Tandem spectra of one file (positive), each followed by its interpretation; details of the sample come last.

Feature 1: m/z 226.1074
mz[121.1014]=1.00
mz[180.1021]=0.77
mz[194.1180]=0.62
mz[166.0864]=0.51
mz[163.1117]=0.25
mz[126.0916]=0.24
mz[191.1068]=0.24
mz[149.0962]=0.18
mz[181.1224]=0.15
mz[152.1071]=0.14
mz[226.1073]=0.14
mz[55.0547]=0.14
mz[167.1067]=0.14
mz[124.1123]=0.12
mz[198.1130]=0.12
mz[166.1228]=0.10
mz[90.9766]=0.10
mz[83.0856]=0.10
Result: Likely formula C11H15NO4 ([M+H]+, ion C11H16NO4+). Confidence 0.75. It comes off at 2.6 min.
Peak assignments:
- 55.0547: C4H7+ loss of C7H9NO4
- 83.0856: C6H11+ loss of C5H5NO4
- 121.1014: C9H13+ loss of C2H3NO4
- 124.1123: C8H14N+ loss of C3H2O4
- 126.0916: C7H12NO+ loss of C4H4O3
- 149.0962: C10H13O+ loss of CH3NO3
- 152.1071: C9H14NO+ loss of C2H2O3
- 166.0864: C9H12NO2+ loss of C2H4O2
- 167.1067: C10H15O2+ loss of CHNO2
- 180.1021: C10H14NO2+ loss of CH2O2
- 198.1130: C10H16NO3+ loss of CO
- 226.1073: precursor

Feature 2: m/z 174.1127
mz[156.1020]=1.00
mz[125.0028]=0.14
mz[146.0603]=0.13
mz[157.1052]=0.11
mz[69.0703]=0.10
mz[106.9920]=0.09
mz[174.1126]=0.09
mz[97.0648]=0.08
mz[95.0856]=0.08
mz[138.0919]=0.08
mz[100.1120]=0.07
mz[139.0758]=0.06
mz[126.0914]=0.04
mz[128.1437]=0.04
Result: Likely formula C8H15NO3 ([M+H]+, ion C8H16NO3+). Confidence 0.79. It comes off at 1.3 min.
Possible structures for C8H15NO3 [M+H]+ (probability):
- 8-amino-3-oxooctanoic acid, NCCCCCC(=O)CC(=O)O 10%
- not listed 90%
Peak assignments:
- 69.0703: C5H9+ loss of C3H7NO3
- 95.0856: C7H11+ loss of CH5NO3
- 97.0648: C6H9O+ loss of C2H7NO2
- 100.1120: C6H14N+ loss of C2H2O3
- 126.0914: C7H12NO+ loss of CH4O2
- 138.0919: C8H12NO+ loss of 2 H2O
- 139.0758: C8H11O2+ loss of H2O + NH3
- 156.1020: C8H14NO2+ loss of H2O
- 174.1126: precursor

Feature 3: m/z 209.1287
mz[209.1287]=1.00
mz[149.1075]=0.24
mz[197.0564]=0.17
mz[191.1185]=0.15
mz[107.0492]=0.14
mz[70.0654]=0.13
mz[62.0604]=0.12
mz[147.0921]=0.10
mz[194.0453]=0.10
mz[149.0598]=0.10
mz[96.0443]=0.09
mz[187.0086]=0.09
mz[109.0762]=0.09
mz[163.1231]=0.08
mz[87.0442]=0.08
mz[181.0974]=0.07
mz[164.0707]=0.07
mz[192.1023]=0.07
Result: The ion is C11H17N2O2+. Confidence 0.96. It comes off at 1.2 min.
Peak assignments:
- 62.0604: C2H8NO+ loss of C9H9NO
- 70.0654: C4H8N+ loss of C7H9NO2
- 87.0442: C4H7O2+ loss of C7H10N2
- 96.0443: C5H6NO+ loss of C6H11NO
- 107.0492: C7H7O+ loss of C4H10N2O
- 109.0762: C6H9N2+ loss of C5H8O2
- 147.0921: C9H11N2+ loss of C2H6O2
- 149.0598: C9H9O2+ loss of C2H8N2
- 149.1075: C9H13N2+ loss of C2H4O2
- 163.1231: C10H15N2+ loss of CH2O2
- 164.0707: C9H10NO2+ loss of C2H7N
- 181.0974: C9H13N2O2+ loss of C2H4
- 191.1185: C11H15N2O+ loss of H2O
- 192.1023: C11H14NO2+ loss of NH3
- 209.1287: precursor

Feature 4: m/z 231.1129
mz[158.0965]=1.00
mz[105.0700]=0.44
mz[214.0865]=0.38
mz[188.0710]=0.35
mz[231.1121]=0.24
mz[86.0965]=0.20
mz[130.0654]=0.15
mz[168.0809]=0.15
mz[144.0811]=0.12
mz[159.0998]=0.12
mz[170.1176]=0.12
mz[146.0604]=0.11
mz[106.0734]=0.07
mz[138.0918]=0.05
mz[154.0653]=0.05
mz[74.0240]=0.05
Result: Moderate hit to Tetrahydroharman-3-carboxylic acid, CC1NC(C(=O)O)Cc2c1[nH]c1ccccc21; C13H14N2O2 as [M+H]+. The formula is firmer than the structure. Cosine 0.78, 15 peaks. It comes off at 2.2 min.
Peak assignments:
- 74.0240: C2H4NO2+ loss of C11H11N
- 130.0654: C9H8N+ loss of C4H7NO2
- 144.0811: C10H10N+ loss of C3H5NO2
- 146.0604: C9H8NO+ loss of C4H7NO
- 154.0653: C11H8N+ loss of C2H7NO2
- 158.0965: C11H12N+ loss of C2H3NO2
- 168.0809: C12H10N+ loss of CH5NO2
- 188.0710: C11H10NO2+ loss of C2H5N
- 214.0865: C13H12NO2+ loss of NH3
- 231.1121: precursor

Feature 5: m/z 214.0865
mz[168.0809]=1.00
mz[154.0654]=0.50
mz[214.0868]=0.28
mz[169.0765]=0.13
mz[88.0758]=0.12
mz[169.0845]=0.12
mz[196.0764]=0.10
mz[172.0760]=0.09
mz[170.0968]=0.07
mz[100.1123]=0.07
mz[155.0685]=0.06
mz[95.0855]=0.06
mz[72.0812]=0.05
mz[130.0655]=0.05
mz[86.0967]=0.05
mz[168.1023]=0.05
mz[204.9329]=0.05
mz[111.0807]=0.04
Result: Ion formula probably C13H12NO2+. Confidence 0.55. It comes off at 2.1 min.
Peak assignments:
- 130.0655: C9H8N+ loss of C4H4O2
- 154.0654: C11H8N+ loss of C2H4O2
- 168.0809: C12H10N+ loss of CH2O2
- 170.0968: C12H12N+ loss of CO2
- 172.0760: C11H10NO+ loss of C2H2O
- 196.0764: C13H10NO+ loss of H2O
- 214.0868: precursor

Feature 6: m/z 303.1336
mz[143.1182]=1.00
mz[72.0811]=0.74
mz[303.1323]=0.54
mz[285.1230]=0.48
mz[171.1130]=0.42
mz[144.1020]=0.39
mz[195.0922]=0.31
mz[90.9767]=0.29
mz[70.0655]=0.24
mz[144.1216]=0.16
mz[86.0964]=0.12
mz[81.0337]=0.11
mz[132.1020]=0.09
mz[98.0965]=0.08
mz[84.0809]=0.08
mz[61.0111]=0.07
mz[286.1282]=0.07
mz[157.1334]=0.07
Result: No annotation. It comes off at 2.1 min.

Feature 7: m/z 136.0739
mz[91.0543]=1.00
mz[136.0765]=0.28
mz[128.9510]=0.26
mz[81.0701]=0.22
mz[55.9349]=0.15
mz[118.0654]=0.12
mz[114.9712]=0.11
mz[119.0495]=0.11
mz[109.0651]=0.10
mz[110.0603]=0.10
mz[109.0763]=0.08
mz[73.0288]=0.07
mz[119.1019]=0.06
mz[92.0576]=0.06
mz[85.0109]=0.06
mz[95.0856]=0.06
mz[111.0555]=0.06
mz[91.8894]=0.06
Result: The ion is C8H10NO+. Confidence 0.92. It comes off at 1.2 min.
Peak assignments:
- 81.0701: C6H9+ loss of C2HNO
- 91.0543: C7H7+ loss of CH3NO
- 109.0651: C7H9O+ loss of HCN
- 110.0603: C6H8NO+ loss of C2H2
- 118.0654: C8H8N+ loss of H2O
- 119.0495: C8H7O+ loss of NH3
- 136.0765: precursor

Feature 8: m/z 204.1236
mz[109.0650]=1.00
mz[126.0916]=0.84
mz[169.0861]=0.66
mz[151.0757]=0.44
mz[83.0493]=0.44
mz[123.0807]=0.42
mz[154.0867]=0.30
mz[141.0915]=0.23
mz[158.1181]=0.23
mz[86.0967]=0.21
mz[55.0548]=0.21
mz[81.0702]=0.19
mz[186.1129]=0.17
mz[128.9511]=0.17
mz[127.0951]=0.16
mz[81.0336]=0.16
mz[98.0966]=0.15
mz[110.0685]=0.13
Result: The ion is C9H18NO4+. Confidence 0.93. It comes off at 2.2 min.
Peak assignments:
- 55.0548: C4H7+ loss of C5H11NO4
- 81.0336: C5H5O+ loss of C4H13NO3
- 81.0702: C6H9+ loss of C3H9NO4
- 83.0493: C5H7O+ loss of C4H11NO3
- 86.0967: C5H12N+ loss of C4H6O4
- 98.0966: C6H12N+ loss of C3H6O4
- 109.0650: C7H9O+ loss of C2H9NO3
- 123.0807: C8H11O+ loss of CH7NO3
- 126.0916: C7H12NO+ loss of C2H6O3
- 141.0915: C8H13O2+ loss of CH5NO2
- 151.0757: C9H11O2+ loss of 2 H2O + NH3
- 154.0867: C8H12NO2+ loss of CH6O2
- 158.1181: C8H16NO2+ loss of CH2O2
- 169.0861: C9H13O3+ loss of H2O + NH3
- 186.1129: C9H16NO3+ loss of H2O

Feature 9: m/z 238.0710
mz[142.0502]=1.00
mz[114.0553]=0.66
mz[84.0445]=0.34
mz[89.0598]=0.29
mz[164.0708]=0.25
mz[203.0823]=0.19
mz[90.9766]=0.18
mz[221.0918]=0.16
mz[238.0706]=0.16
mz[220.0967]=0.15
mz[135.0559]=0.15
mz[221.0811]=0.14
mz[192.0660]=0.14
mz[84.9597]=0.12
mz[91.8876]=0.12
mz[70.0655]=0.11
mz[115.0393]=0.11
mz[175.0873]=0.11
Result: The ion is C11H12NO5+. Confidence 0.91. It comes off at 1.2 min.
Possible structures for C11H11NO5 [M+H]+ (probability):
- O=C(CN1C(=O)CCC1C(=O)O)c1ccco1 21%
- C#CCC(C(=O)O)N1C(=O)C2CCC(O2)C1=O 5%
- N-(carboxycarbonyl)-phenylalanine, O=C(O)C(=O)NC(Cc1ccccc1)C(=O)O 4%
- not listed 70%
Peak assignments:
- 70.0655: C4H8N+ loss of C7H4O5
- 84.0445: C4H6NO+ loss of C7H6O4
- 114.0553: C5H8NO2+ loss of C6H4O3
- 115.0393: C5H7O3+ loss of C6H5NO2
- 142.0502: C6H8NO3+ loss of C5H4O2
- 164.0708: C9H10NO2+ loss of C2H2O3
- 192.0660: C10H10NO3+ loss of CH2O2
- 238.0706: precursor

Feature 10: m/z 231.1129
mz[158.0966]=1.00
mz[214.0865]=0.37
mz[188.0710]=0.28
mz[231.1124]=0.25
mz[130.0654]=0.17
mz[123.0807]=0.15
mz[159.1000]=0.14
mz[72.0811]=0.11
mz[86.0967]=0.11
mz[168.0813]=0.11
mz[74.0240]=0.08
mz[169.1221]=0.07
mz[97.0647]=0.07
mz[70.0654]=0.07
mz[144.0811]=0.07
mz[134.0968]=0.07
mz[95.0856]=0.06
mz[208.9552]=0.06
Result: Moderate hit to Tetrahydroharman-3-carboxylic acid, CC1NC(C(=O)O)Cc2c1[nH]c1ccccc21; C13H14N2O2 as [M+H]+. The formula is firmer than the structure. (Alkaloids and derivatives / Harmala alkaloids). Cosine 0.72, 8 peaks. It comes off at 2.4 min.
Peak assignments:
- 74.0240: C2H4NO2+ loss of C11H11N
- 130.0654: C9H8N+ loss of C4H7NO2
- 144.0811: C10H10N+ loss of C3H5NO2
- 158.0966: C11H12N+ loss of C2H3NO2
- 168.0813: C12H10N+ loss of CH5NO2
- 188.0710: C11H10NO2+ loss of C2H5N
- 214.0865: C13H12NO2+ loss of NH3
- 231.1124: precursor

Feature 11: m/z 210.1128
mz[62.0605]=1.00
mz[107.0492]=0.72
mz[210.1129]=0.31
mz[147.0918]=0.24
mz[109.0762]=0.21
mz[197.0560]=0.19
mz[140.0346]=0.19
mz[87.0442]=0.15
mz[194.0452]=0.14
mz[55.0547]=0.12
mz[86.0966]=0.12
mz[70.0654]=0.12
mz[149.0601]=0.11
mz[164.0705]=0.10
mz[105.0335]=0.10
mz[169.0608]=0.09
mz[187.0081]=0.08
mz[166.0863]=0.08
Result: Likely formula C11H15NO3 ([M+H]+, ion C11H16NO3+). Confidence 0.92. It comes off at 1.2 min.
Possible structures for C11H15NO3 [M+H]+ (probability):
- N-(2-hydroxyethyl)-3-(4-hydroxyphenyl)propanamide, O=C(CCc1ccc(O)cc1)NCCO 10%
- NCCOC(=O)CCc1ccc(O)cc1 (in silico) 9%
- not listed 81%
Peak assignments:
- 55.0547: C4H7+ loss of C7H9NO3
- 62.0605: C2H8NO+ loss of C9H8O2
- 70.0654: C4H8N+ loss of C7H8O3
- 86.0966: C5H12N+ loss of C6H4O3
- 87.0442: C4H7O2+ loss of C7H9NO
- 105.0335: C7H5O+ loss of C4H11NO2
- 107.0492: C7H7O+ loss of C4H9NO2
- 140.0346: C6H6NO3+ loss of C5H10
- 149.0601: C9H9O2+ loss of C2H7NO
- 164.0705: C9H10NO2+ loss of C2H6O
- 166.0863: C9H12NO2+ loss of C2H4O
- 210.1129: precursor

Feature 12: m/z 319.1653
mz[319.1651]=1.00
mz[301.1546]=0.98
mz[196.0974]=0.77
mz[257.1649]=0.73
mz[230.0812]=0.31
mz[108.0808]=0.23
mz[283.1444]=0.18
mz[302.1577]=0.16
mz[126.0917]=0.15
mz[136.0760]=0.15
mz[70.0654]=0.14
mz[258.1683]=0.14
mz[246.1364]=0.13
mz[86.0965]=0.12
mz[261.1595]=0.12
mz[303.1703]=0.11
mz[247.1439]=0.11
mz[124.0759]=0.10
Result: Likely formula C17H22N2O4 ([M+H]+, ion C17H23N2O4+). Confidence 0.81. It comes off at 2.9 min.
Peak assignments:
- 70.0654: C4H8N+
- 86.0965: C5H12N+
- 108.0808: C7H10N+
- 124.0759: C7H10NO+ loss of C10H13NO3
- 126.0917: C7H12NO+ loss of C10H11NO3
- 136.0760: C8H10NO+ loss of C9H13NO3
- 196.0974: C10H14NO3+ loss of C7H9NO
- 230.0812: C13H12NO3+ loss of C4H11NO
- 246.1364: C14H18N2O2+•
- 247.1439: C14H19N2O2+ loss of C3H4O2
- 257.1649: C16H21N2O+ loss of CH2O3
- 261.1595: C15H21N2O2+ loss of C2H2O2
- 283.1444: C17H19N2O2+ loss of 2 H2O
- 301.1546: C17H21N2O3+ loss of H2O
- 319.1651: precursor

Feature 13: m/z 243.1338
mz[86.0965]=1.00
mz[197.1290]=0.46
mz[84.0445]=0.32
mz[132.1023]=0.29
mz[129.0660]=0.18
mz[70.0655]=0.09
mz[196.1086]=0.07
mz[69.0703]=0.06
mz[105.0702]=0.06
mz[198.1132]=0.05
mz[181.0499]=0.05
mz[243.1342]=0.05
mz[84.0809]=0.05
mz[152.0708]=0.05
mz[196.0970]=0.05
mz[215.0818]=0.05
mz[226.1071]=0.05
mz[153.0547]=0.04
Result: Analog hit: Pyroglutamylvaline | CC(C)C(NC(=O)C1CCC(=O)N1)C(=O)O | [M+H]+ | delta +14.0157 | +CH2. 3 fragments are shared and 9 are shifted. Ion C11H19N2O4+, neutral C11H18N2O4. Treat the relationship as a lead only. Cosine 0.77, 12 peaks. It comes off at 2.2 min.
Peak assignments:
- 69.0703: C5H9+ loss of C6H10N2O4
- 70.0655: C4H8N+ loss of C7H11NO4
- 84.0445: C4H6NO+ loss of C7H13NO3
- 84.0809: C5H10N+ loss of C6H9NO4
- 86.0965: C5H12N+ loss of C6H7NO4
- 129.0660: C5H9N2O2+ loss of C6H10O2
- 132.1023: C6H14NO2+ loss of C5H5NO2
- 197.1290: C10H17N2O2+ loss of CH2O2
- 243.1342: precursor

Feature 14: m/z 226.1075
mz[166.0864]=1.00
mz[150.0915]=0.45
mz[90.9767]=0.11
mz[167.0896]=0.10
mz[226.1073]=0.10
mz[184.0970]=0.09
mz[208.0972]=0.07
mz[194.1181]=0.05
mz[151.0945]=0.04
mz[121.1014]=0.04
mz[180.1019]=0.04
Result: Likely formula C11H15NO4 ([M+H]+, ion C11H16NO4+). Confidence 0.93. It comes off at 2.8 min.
Possible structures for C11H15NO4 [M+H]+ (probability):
- O=C(O)CCCCn1cccc1C(=O)CO (in silico) 12%
- not listed 88%
Peak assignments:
- 121.1014: C9H13+ loss of C2H3NO4
- 150.0915: C9H12NO+ loss of C2H4O3
- 166.0864: C9H12NO2+ loss of C2H4O2
- 180.1019: C10H14NO2+ loss of CH2O2
- 184.0970: C9H14NO3+ loss of C2H2O
- 208.0972: C11H14NO3+ loss of H2O
- 226.1073: precursor

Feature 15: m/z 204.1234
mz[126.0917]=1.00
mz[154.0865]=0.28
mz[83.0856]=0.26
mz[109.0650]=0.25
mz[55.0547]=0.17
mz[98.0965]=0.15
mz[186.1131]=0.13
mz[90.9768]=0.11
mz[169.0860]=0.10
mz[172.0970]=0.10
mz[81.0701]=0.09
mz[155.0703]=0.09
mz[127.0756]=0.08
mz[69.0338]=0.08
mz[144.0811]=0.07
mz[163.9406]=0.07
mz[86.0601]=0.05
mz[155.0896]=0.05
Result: The ion is C9H18NO4+. Confidence 0.99. It comes off at 1.9 min.
Peak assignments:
- 55.0547: C4H7+ loss of C5H11NO4
- 69.0338: C4H5O+ loss of C5H13NO3
- 81.0701: C6H9+ loss of C3H9NO4
- 83.0856: C6H11+ loss of C3H7NO4
- 86.0601: C4H8NO+ loss of C5H10O3
- 98.0965: C6H12N+ loss of C3H6O4
- 109.0650: C7H9O+ loss of C2H9NO3
- 126.0917: C7H12NO+ loss of C2H6O3
- 127.0756: C7H11O2+ loss of C2H7NO2
- 154.0865: C8H12NO2+ loss of CH6O2
- 155.0703: C8H11O3+ loss of CH7NO
- 169.0860: C9H13O3+ loss of H2O + NH3
- 172.0970: C8H14NO3+ loss of CH4O
- 186.1131: C9H16NO3+ loss of H2O

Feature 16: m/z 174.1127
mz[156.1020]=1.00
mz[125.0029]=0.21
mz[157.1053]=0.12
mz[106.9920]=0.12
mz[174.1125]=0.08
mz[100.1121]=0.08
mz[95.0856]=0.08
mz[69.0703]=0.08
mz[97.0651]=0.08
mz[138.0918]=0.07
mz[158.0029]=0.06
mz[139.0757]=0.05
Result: Likely formula C8H15NO3 ([M+H]+, ion C8H16NO3+). Confidence 0.80. It comes off at 1.5 min.
Possible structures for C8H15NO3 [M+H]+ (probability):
- 8-amino-3-oxooctanoic acid, NCCCCCC(=O)CC(=O)O 10%
- not listed 90%
Peak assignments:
- 69.0703: C5H9+ loss of C3H7NO3
- 95.0856: C7H11+ loss of CH5NO3
- 97.0651: C6H9O+ loss of C2H7NO2
- 100.1121: C6H14N+ loss of C2H2O3
- 138.0918: C8H12NO+ loss of 2 H2O
- 139.0757: C8H11O2+ loss of H2O + NH3
- 156.1020: C8H14NO2+ loss of H2O
- 174.1125: precursor

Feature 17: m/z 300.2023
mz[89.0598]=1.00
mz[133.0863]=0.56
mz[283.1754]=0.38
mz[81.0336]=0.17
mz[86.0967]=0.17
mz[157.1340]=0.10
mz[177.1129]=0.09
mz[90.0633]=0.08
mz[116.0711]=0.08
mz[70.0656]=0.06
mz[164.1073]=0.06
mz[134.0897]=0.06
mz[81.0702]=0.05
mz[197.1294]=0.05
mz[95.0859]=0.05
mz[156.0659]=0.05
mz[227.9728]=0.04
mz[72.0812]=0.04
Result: C12H26O7, seen as [M+NH4]+; assigned to Hexaethylene glycol, OCCOCCOCCOCCOCCOCCO. Likely class: Organooxygen compounds. Confidence 0.94. It comes off at 2.0 min.
Possible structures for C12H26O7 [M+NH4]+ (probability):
- Hexaethylene glycol, OCCOCCOCCOCCOCCOCCO 94%
- not listed 6%
Peak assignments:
- 81.0336: C5H5O+
- 81.0702: C6H9+
- 89.0598: C4H9O2+ from *CCOCCO
- 95.0859: C7H11+
- 133.0863: C6H13O3+ from *CCOCCOCCO
- 156.0659: C7H10NO3+ loss of C5H20O4
- 164.1073: C10H14NO+ loss of C2H16O6
- 283.1754: C12H27O7+ loss of NH3

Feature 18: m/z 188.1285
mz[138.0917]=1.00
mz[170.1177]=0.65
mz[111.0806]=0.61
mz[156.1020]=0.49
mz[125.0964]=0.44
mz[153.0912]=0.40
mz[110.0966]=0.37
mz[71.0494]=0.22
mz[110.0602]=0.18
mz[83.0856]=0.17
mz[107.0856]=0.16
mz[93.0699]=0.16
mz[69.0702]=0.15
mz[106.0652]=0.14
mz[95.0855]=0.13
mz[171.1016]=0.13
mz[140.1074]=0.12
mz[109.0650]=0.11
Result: The ion is C9H18NO3+. Confidence 0.96. It comes off at 2.4 min.
Peak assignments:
- 69.0702: C5H9+ loss of C4H9NO3
- 71.0494: C4H7O+ loss of C5H11NO2
- 83.0856: C6H11+ loss of C3H7NO3
- 93.0699: C7H9+ loss of C2H9NO3
- 95.0855: C7H11+ loss of C2H7NO3
- 106.0652: C7H8N+ loss of C2H10O3
- 107.0856: C8H11+ loss of CH7NO3
- 109.0650: C7H9O+ loss of C2H9NO2
- 110.0602: C6H8NO+ loss of C3H10O2
- 110.0966: C7H12N+ loss of C2H6O3
- 111.0806: C7H11O+ loss of C2H7NO2
- 125.0964: C8H13O+ loss of CH5NO2
- 138.0917: C8H12NO+ loss of CH6O2
- 140.1074: C8H14NO+ loss of CH4O2
- 153.0912: C9H13O2+ loss of H2O + NH3
- 156.1020: C8H14NO2+ loss of CH4O
- 170.1177: C9H16NO2+ loss of H2O
- 171.1016: C9H15O3+ loss of NH3

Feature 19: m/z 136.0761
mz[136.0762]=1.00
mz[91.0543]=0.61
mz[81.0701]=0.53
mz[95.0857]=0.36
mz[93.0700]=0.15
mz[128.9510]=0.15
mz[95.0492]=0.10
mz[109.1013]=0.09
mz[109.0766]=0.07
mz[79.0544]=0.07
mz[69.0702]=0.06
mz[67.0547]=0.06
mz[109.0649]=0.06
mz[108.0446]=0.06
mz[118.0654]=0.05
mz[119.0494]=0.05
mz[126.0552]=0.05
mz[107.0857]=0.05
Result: The ion is C8H10NO+. Confidence 1.00. It comes off at 2.7 min.
Peak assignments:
- 67.0547: C5H7+ loss of C3H3NO
- 69.0702: C5H9+ loss of C3HNO
- 79.0544: C6H7+ loss of C2H3NO
- 81.0701: C6H9+ loss of C2HNO
- 91.0543: C7H7+ loss of CH3NO
- 93.0700: C7H9+ loss of HNCO
- 95.0492: C6H7O+ loss of C2H3N
- 108.0446: C6H6NO+ loss of C2H4
- 109.0649: C7H9O+ loss of HCN
- 118.0654: C8H8N+ loss of H2O
- 119.0494: C8H7O+ loss of NH3
- 136.0762: precursor

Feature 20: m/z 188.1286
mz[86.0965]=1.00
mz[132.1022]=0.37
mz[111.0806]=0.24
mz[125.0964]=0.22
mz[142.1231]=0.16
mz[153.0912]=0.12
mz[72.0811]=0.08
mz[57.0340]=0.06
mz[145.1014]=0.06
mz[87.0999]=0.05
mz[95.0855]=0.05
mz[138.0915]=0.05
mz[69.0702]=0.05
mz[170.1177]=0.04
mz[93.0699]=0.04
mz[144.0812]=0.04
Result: The ion is C9H18NO3+. Likely class: Carboxylic acids and derivatives. Confidence 1.00. It comes off at 2.8 min.
Peak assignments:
- 57.0340: C3H5O+ loss of C6H13NO2
- 69.0702: C5H9+ loss of C4H9NO3
- 72.0811: C4H10N+ loss of C5H8O3
- 86.0965: C5H12N+ loss of C4H6O3
- 93.0699: C7H9+ loss of C2H9NO3
- 95.0855: C7H11+ loss of C2H7NO3
- 111.0806: C7H11O+ loss of C2H7NO2
- 125.0964: C8H13O+ loss of CH5NO2
- 132.1022: C6H14NO2+ loss of C3H4O
- 138.0915: C8H12NO+ loss of CH6O2
- 142.1231: C8H16NO+ loss of CH2O2
- 153.0912: C9H13O2+ loss of H2O + NH3
- 170.1177: C9H16NO2+ loss of H2O

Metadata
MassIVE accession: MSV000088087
